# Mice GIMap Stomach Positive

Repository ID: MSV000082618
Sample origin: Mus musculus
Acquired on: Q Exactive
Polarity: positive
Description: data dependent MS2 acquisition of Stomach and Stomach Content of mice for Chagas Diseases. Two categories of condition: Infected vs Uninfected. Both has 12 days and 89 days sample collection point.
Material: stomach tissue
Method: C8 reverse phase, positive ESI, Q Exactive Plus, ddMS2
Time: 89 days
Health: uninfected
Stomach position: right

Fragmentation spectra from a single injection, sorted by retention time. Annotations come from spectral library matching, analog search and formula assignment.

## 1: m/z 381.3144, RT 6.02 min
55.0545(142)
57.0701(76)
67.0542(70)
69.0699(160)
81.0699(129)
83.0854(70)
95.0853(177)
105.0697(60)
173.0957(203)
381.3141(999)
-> Level 4: C27H41O+.
Peaks:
  55.0545: C4H7+
  57.0701: C4H9+
  67.0542: C5H7+
  69.0699: C5H9+
  81.0699: C6H9+
  83.0854: C6H11+
  95.0853: C7H11+
  105.0697: C8H9+
  173.0957: C12H13O+
  381.3141: C27H41O+ (precursor)

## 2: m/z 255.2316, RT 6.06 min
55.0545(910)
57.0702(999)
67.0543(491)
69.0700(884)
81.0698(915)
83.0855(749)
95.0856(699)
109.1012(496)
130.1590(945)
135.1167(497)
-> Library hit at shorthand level: FA 16:1 | C16H30O2 | [M+H]+. Belongs to fatty acid.
Peaks:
  55.0545: C4H7+
  57.0702: C4H9+
  67.0543: C5H7+
  69.0700: C5H9+
  81.0698: C6H9+
  83.0855: C6H11+
  95.0856: C7H11+
  109.1012: C8H13+
  135.1167: C10H15+

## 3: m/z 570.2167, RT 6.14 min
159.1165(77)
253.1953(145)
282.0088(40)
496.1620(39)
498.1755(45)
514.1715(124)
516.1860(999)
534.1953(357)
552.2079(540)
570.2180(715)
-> The ion is best explained as C26H36NO13+.
Peaks:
  159.1165: C12H15+
  253.1953: C19H25+
  282.0088: C7H8NO11+
  498.1755: C26H28NO9+ (loss of H8O4)
  516.1860: C26H30NO10+ (loss of 3 H2O)
  534.1953: C26H32NO11+ (loss of 2 H2O)
  552.2079: C26H34NO12+ (loss of H2O)
  570.2180: C26H36NO13+ (precursor)

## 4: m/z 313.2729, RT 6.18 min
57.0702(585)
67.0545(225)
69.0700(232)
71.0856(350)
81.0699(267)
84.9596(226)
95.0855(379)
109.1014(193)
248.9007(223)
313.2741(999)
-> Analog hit: MG 12:0 | [M+H-H2O]+ | delta +56.0626 | +C4H8. Ion formula C19H37O3+. The link is tentative.
Peaks:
  57.0702: C4H9+
  67.0545: C5H7+
  69.0700: C5H9+
  71.0856: C5H11+
  81.0699: C6H9+
  95.0855: C7H11+
  109.1014: C8H13+
  313.2741: C19H37O3+ (precursor)

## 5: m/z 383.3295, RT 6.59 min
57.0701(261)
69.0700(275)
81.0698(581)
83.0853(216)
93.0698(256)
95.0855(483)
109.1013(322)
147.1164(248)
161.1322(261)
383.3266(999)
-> Unknown.

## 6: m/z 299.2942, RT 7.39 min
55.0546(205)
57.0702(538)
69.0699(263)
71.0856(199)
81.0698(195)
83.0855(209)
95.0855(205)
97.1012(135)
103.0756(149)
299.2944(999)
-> C19H39O2+; most likely C19H38O2 as [M+H]+. No structure assigned. Class: Fatty Acyls.
Peaks:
  55.0546: C4H7+
  57.0702: C4H9+
  69.0699: C5H9+
  71.0856: C5H11+
  81.0698: C6H9+
  83.0855: C6H11+
  95.0855: C7H11+
  97.1012: C7H13+
  103.0756: C5H11O2+
  299.2944: C19H39O2+ (precursor)
